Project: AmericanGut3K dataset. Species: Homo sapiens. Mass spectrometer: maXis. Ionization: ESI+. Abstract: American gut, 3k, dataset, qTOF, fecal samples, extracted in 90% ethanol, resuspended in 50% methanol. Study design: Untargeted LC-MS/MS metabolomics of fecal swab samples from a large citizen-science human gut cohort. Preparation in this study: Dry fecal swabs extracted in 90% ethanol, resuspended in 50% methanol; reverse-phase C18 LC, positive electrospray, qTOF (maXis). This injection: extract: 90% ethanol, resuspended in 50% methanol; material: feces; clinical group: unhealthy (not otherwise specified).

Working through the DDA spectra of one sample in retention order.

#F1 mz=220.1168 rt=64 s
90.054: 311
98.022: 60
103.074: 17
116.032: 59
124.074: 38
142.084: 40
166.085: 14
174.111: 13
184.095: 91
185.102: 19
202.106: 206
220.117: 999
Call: [M+H]+ of C9H17NO5. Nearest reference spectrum pantothenic acid, CC(C)(CO)C(O)C(=O)NCCC(=O)O; the fit is partial, so an isomer is as likely.
Peak formulas, by exact mass: 90.054 = C3H8NO2+; 98.022 = C4H4NO2+; 103.074 = C5H11O2+; 116.032 = C4H6NO3+; 124.074 = C7H10NO+ (loss of C2H8O4); 142.084 = C7H12NO2+ (loss of C2H6O3); 166.085 = C9H12NO2+ (loss of 3 H2O); 174.111 = C8H16NO3+ (loss of CH2O2); 184.095 = C9H14NO3+ (loss of 2 H2O); 202.106 = C9H16NO4+ (loss of H2O); 220.117 = precursor

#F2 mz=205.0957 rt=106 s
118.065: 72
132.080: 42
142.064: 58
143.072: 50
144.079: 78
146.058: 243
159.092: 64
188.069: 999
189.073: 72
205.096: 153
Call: Neutral formula C11H12N2O2 ([M+H]+); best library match Tryptophan, SMILES NC(Cc1c[nH]c2ccccc12)C(=O)O. Alternative with the same formula: O=C(O)CNCc1c[nH]c2ccccc12.
Peak formulas, by exact mass: 118.065 = C8H8N+ (loss of C3H5NO2); 132.080 = C9H10N+ (loss of C2H3NO2); 142.064 = C10H8N+ (loss of CH5NO2); 144.079 = C10H10N+ (loss of CH3NO2); 146.058 = C9H8NO+ (loss of C2H5NO); 159.092 = C10H11N2+ (loss of CH2O2); 188.069 = C11H10NO2+ (loss of NH3); 205.096 = precursor

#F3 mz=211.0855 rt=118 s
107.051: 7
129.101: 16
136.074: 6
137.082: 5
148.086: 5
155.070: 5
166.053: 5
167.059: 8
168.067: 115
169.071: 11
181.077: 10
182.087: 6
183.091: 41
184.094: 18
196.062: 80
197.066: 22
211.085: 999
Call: [M+H]+, C13H10N2O, Cn1c2cccc(=O)c-2nc2ccccc21, Pyocyanin [level 2].
Peak formulas, by exact mass: 167.059 = C11H7N2+ (loss of C2H4O); 183.091 = C12H11N2+ (loss of CO); 211.085 = precursor

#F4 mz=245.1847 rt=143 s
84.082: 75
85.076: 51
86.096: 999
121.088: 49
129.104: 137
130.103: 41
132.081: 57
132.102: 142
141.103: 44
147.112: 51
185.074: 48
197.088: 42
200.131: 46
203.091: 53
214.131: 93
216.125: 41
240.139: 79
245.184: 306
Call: C12H25N2O3+; most likely C12H24N2O3 as [M+H]+. No structure assigned. Confidence 0.90.
Peak formulas, by exact mass: 85.076 = C4H9N2+; 86.096 = C5H12N+; 132.081 = C9H10N+; 132.102 = C6H14NO2+; 147.112 = C6H15N2O2+ (loss of C6H10O); 245.184 = precursor
Candidates for C12H24N2O3 [M+H]+, with the chance of each: Leucylleucine, CC(C)CC(N)C(=O)NC(CC(C)C)C(=O)O, p=0.10; H-Leu-Ile-OH, CCC(C)C(NC(=O)C(N)CC(C)C)C(=O)O, p=0.06; other, p=0.84

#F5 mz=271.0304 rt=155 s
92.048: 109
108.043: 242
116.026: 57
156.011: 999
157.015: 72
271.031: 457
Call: Level 2: sulfamethizole | C9H10N4O2S2 | [M+H]+ | Cc1nnc(NS(=O)(=O)c2ccc(N)cc2)s1.
Peak formulas, by exact mass: 92.048 = C6H6N+ (piece *c1ccc(N)cc1); 108.043 = C6H6NO+; 116.026 = C3H6N3S+; 156.011 = C6H6NO2S+ (piece *S(=O)(=O)c1ccc(N)cc1); 271.031 = precursor

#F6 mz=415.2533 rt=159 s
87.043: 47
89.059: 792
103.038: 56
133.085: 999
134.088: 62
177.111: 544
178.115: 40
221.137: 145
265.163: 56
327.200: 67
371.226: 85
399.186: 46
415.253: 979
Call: Neutral formula C18H38O10 ([M+H]+); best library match Nonaethylene glycol, SMILES OCCOCCOCCOCCOCCOCCOCCOCCOCCO.
Peak formulas, by exact mass: 87.043 = C4H7O2+; 89.059 = C4H9O2+ (piece *CCOCCO); 133.085 = C6H13O3+ (piece *CCOCCOCCO); 177.111 = C8H17O4+ (piece *CCOCCOCCOCCO); 221.137 = C10H21O5+ (piece *CCOCCOCCOCCOCCO); 265.163 = C12H25O6+ (piece *CCOCCOCCOCCOCCOCCO); 327.200 = C14H31O8+ (piece *OCCOCCOCCOCCOCCOCCOCCO); 371.226 = C16H35O9+ (loss of C2H4O); 415.253 = precursor

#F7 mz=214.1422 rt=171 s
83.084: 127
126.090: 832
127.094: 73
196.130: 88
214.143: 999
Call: Ion formula C11H20NO3+; adduct and structure open. Confidence 1.00.
Peak formulas, by exact mass: 83.084 = C6H11+; 126.090 = C7H12NO+ (loss of C4H8O2); 196.130 = C11H18NO2+ (loss of H2O); 214.143 = precursor

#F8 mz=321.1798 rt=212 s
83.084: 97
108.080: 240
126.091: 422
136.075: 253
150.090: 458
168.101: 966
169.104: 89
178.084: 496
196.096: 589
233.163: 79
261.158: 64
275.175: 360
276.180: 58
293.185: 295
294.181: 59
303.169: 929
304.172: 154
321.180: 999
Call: C17H25N2O4+; most likely C17H24N2O4 as [M+H]+. No structure assigned. Confidence 0.91.
Peak formulas, by exact mass: 83.084 = C6H11+; 108.080 = C7H10N+; 126.091 = C7H12NO+; 136.075 = C8H10NO+; 150.090 = C9H12NO+; 168.101 = C9H14NO2+; 178.084 = C10H12NO2+; 196.096 = C10H14NO3+; 233.163 = C14H21N2O+ (loss of C3H4O3); 261.158 = C15H21N2O2+ (loss of C2H4O2); 275.175 = C16H23N2O2+ (loss of CH2O2); 293.185 = C16H25N2O3+ (loss of CO); 303.169 = C17H23N2O3+ (loss of H2O); 321.180 = precursor

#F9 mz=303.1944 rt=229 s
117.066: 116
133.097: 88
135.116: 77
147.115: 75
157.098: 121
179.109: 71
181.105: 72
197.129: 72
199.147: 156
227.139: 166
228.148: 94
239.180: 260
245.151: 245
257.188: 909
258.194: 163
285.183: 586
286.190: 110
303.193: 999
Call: Ion formula C19H27O3+; adduct and structure open. Confidence 0.99.
Peak formulas, by exact mass: 135.116 = C10H15+; 147.115 = C11H15+; 197.129 = C15H17+; 199.147 = C15H19+; 245.151 = C16H21O2+ (loss of C3H6O); 257.188 = C18H25O+ (loss of CH2O2); 285.183 = C19H25O2+ (loss of H2O); 303.193 = precursor

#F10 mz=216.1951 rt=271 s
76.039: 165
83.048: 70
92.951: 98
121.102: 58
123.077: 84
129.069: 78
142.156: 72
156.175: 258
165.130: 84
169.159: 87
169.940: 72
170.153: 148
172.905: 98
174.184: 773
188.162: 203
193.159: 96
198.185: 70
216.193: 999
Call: Ion formula C12H26NO2+; adduct and structure open. Confidence 0.94.
Peak formulas, by exact mass: 76.039 = C2H6NO2+; 83.048 = C5H7O+; 156.175 = C10H22N+ (loss of C2H4O2); 170.153 = C10H20NO+ (loss of C2H6O); 174.184 = C10H24NO+ (loss of C2H2O); 188.162 = C10H22NO2+ (loss of C2H4); 198.185 = C12H24NO+ (loss of H2O); 216.193 = precursor

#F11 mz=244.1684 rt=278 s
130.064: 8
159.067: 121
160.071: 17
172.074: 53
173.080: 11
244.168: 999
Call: C16H21NO, seen as [M+H]+; assigned to HHQ, CCCCCCCc1cc(=O)c2ccccc2[nH]1. Confidence 1.00.
Peak formulas, by exact mass: 130.064 = C9H8N+; 172.074 = C11H10NO+ (piece *CCc1cc(=O)c2ccccc2[nH]1); 244.168 = precursor
Candidates for C16H21NO [M+H]+, with the chance of each: HHQ, CCCCCCCc1cc(=O)c2ccccc2[nH]1, p=1.00; other, p=0.00

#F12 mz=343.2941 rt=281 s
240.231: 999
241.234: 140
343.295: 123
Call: Ion formula C19H39N2O3+; adduct and structure open. Confidence 1.00.
Peak formulas, by exact mass: 240.231 = C15H30NO+; 343.295 = precursor

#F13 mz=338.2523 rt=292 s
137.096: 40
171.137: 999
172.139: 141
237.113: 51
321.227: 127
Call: Ion formula C16H36NO6+; adduct and structure open. This ion alone may not settle the call. Confidence 0.95.
Peak formulas, by exact mass: 137.096 = C9H13O+; 171.137 = C10H19O2+; 321.227 = C16H33O6+ (loss of NH3)

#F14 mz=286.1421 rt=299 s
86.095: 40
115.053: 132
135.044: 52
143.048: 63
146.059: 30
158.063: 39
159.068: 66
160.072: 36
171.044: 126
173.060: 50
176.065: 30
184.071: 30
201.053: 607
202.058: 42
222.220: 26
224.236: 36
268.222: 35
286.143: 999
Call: [M+H]+ of C17H19NO3. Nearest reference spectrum Piperine, O=C(C=CC=Cc1ccc2c(c1)OCO2)N1CCCCC1; the fit is partial, so an isomer is as likely.
Peak formulas, by exact mass: 86.095 = C5H12N+; 115.053 = C9H7+; 135.044 = C8H7O2+; 143.048 = C10H7O+; 171.044 = C11H7O2+; 173.060 = C11H9O2+; 201.053 = C12H9O3+ (loss of C5H11N); 286.143 = precursor

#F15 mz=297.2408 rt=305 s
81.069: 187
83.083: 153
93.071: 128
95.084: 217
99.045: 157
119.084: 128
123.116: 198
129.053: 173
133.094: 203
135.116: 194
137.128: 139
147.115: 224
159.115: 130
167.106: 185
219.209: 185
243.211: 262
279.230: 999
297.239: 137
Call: Ion formula C18H33O3+; adduct and structure open. Confidence 0.99.
Peak formulas, by exact mass: 81.069 = C6H9+; 95.084 = C7H11+; 119.084 = C9H11+; 123.116 = C9H15+; 129.053 = C6H9O3+; 135.116 = C10H15+; 147.115 = C11H15+; 159.115 = C12H15+; 167.106 = C10H15O2+; 219.209 = C16H27+ (loss of C2H6O3); 279.230 = C18H31O2+ (loss of H2O); 297.239 = precursor

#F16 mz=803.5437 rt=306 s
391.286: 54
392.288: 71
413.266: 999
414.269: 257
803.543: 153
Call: Ion formula C48H76NaO8+; adduct and structure open. Likely class: Steroids and steroid derivatives. Confidence 1.00.

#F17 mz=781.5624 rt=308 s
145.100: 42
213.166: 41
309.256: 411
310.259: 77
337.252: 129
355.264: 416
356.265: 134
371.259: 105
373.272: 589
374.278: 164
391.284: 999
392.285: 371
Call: Ion formula C48H77O8+; adduct and structure open. Likely class: Steroids and steroid derivatives. Confidence 1.00.
Peak formulas, by exact mass: 145.100 = C11H13+; 309.256 = C23H33+; 337.252 = C24H33O+; 355.264 = C24H35O2+; 373.272 = C24H37O3+; 391.284 = C24H39O4+

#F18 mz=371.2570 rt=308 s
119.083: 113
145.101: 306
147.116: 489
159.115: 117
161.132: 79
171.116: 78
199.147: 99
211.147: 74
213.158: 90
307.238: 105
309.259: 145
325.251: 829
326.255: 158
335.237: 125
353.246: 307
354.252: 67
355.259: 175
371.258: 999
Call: Ion formula C24H35O3+; adduct and structure open. Possibly formed in the source. Confidence 1.00.
Peak formulas, by exact mass: 145.101 = C11H13+; 147.116 = C11H15+; 159.115 = C12H15+; 161.132 = C12H17+; 171.116 = C13H15+; 199.147 = C15H19+; 211.147 = C16H19+; 307.238 = C23H31+ (loss of CH2O2 + H2O); 325.251 = C23H33O+ (loss of CH2O2); 335.237 = C24H31O+ (loss of 2 H2O); 353.246 = C24H33O2+ (loss of H2O); 371.258 = precursor

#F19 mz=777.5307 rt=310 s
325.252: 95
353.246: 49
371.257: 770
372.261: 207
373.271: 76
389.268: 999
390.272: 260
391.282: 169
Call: Ion formula C48H73O8+; adduct and structure open. Confidence 1.00.
Peak formulas, by exact mass: 325.252 = C23H33O+; 353.246 = C24H33O2+; 371.257 = C24H35O3+; 373.271 = C24H37O3+; 389.268 = C24H37O4+; 391.282 = C24H39O4+

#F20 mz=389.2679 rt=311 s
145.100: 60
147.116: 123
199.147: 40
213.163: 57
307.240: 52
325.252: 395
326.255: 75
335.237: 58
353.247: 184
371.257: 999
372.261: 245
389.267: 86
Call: Ion formula C24H37O4+; adduct and structure open. Confidence 1.00.
Peak formulas, by exact mass: 145.100 = C11H13+; 147.116 = C11H15+; 199.147 = C15H19+; 213.163 = C16H21+; 307.240 = C23H31+ (loss of CH6O4); 325.252 = C23H33O+ (loss of CH2O2 + H2O); 335.237 = C24H31O+ (loss of 3 H2O); 353.247 = C24H33O2+ (loss of 2 H2O); 371.257 = C24H35O3+ (loss of H2O); 389.267 = precursor

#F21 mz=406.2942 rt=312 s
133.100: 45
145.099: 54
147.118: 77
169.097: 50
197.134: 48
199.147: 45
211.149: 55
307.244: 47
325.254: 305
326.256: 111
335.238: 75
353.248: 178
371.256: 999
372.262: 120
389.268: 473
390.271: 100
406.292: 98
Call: C24H40NO4+; most likely C24H36O4 as [M+NH4]+. No structure assigned. Confidence 0.97.
Peak formulas, by exact mass: 133.100 = C10H13+; 199.147 = C15H19+; 353.248 = C24H33O2+ (loss of 2 H2O + NH3); 371.256 = C24H35O3+ (loss of H2O + NH3); 389.268 = C24H37O4+ (loss of NH3); 406.292 = precursor
Candidates for C24H36O4 [M+NH4]+, with the chance of each: 3,12-Diketocholanic acid, CC(CCC(=O)O)C1CCC2C3CCC4CC(=O)CCC4(C)C3CC(=O)C12C, p=0.40; 3,7-Diketocholanic acid, CC(CCC(=O)O)C1CCC2C3C(=O)CC4CC(=O)CCC4(C)C3CCC12C, p=0.03; other, p=0.57

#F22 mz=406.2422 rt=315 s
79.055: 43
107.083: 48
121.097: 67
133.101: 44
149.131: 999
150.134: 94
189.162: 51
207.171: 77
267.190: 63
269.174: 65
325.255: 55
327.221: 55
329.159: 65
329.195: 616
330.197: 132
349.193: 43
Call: C19H36NO8+; most likely C19H32O8 as [M+NH4]+. No structure assigned. Confidence 0.95.
Peak formulas, by exact mass: 79.055 = C6H7+; 133.101 = C10H13+; 149.131 = C11H17+; 189.162 = C14H21+; 207.171 = C14H23O+; 269.174 = C15H25O4+; 329.159 = C16H25O7+ (loss of C3H11NO); 329.195 = C17H29O6+ (loss of C2H7NO2)

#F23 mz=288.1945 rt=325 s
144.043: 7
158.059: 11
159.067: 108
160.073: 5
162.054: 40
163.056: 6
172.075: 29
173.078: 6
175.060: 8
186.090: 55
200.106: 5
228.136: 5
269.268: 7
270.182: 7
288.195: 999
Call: Ion formula C18H26NO2+; adduct and structure open. Likely class: Quinolines and derivatives. Confidence 1.00.
Peak formulas, by exact mass: 144.043 = C9H6NO+; 158.059 = C10H8NO+; 162.054 = C9H8NO2+; 172.075 = C11H10NO+; 186.090 = C12H12NO+; 200.106 = C13H14NO+ (loss of C5H12O); 228.136 = C15H18NO+ (loss of C3H8O); 270.182 = C18H24NO+ (loss of H2O); 288.195 = precursor

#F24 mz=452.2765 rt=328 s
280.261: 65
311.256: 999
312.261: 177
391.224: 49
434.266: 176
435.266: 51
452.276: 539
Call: LPE 16:1, C21H42NO7P, [M+H]+; lysophosphatidylethanolamine by its class-specific fragments.
Peak formulas, by exact mass: 280.261 = C18H34NO+; 311.256 = C19H35O3+; 391.224 = C19H36O6P+ (loss of C2H7NO); 434.266 = C21H41NO6P+ (loss of H2O); 452.276 = precursor

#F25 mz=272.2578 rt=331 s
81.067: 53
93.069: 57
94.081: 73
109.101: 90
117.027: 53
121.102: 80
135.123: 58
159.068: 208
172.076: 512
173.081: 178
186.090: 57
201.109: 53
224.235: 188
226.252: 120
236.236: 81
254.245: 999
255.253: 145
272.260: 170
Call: Ion formula C16H34NO2+; adduct and structure open. Confidence 0.98.
Peak formulas, by exact mass: 93.069 = C7H9+; 109.101 = C8H13+; 224.235 = C15H30N+ (loss of CH4O2); 226.252 = C15H32N+ (loss of CH2O2); 236.236 = C16H30N+ (loss of 2 H2O); 254.245 = C16H32NO+ (loss of H2O)

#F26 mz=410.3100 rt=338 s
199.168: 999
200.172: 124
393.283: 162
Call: C20H44NO7+; most likely C20H40O7 as [M+NH4]+. No structure assigned. Confidence 0.97.
Peak formulas, by exact mass: 199.168 = C12H23O2+; 393.283 = C20H41O7+ (loss of NH3)
Candidates for C20H40O7 [M+NH4]+, with the chance of each: CCCCCCCCCC(=O)OCCOCCOCCOCCOCCO, p=0.41; other, p=0.59

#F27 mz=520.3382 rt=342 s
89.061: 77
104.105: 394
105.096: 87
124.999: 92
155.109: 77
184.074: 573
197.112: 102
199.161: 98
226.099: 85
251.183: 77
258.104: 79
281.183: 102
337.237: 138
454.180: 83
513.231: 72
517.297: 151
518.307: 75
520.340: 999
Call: lysophosphatidylcholine; LPC 18:2; C26H50NO7P; [M+H]+.
Peak formulas, by exact mass: 104.105 = C5H14NO+; 124.999 = C2H6O4P+; 337.237 = C20H33O4+; 520.340 = precursor

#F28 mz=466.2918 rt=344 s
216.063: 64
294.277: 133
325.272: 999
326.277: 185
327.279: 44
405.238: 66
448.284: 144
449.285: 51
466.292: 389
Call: Level 3: LPE 17:1 | C22H44NO7P | [M+H]+.
Peak formulas, by exact mass: 294.277 = C19H36NO+; 325.272 = C20H37O3+; 405.238 = C20H38O6P+ (loss of C2H7NO); 466.292 = precursor

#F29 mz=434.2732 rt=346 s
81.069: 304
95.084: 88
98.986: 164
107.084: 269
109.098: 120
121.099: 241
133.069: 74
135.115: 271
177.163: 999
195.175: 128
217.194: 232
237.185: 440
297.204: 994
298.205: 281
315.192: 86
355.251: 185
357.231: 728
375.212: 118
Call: C21H40NO8+; most likely C21H36O8 as [M+NH4]+. No structure assigned. Confidence 0.96.
Peak formulas, by exact mass: 81.069 = C6H9+; 95.084 = C7H11+; 107.084 = C8H11+; 135.115 = C10H15+; 177.163 = C13H21+; 217.194 = C16H25+; 237.185 = C15H25O2+; 297.204 = C17H29O4+; 315.192 = C20H27O3+
Candidates for C21H36O8 [M+NH4]+, with the chance of each: [7-acetyloxy-4,4-bis(3-acetyloxypropyl)heptyl] acetate, CC(=O)OCCCC(CCCOC(C)=O)(CCCOC(C)=O)CCCOC(C)=O, p=0.07; [(2S,3S,4R)-2,3,4-triacetyloxytridecyl] acetate, CCCCCCCCCC(OC(C)=O)C(OC(C)=O)C(COC(C)=O)OC(C)=O, p=0.05; other, p=0.88
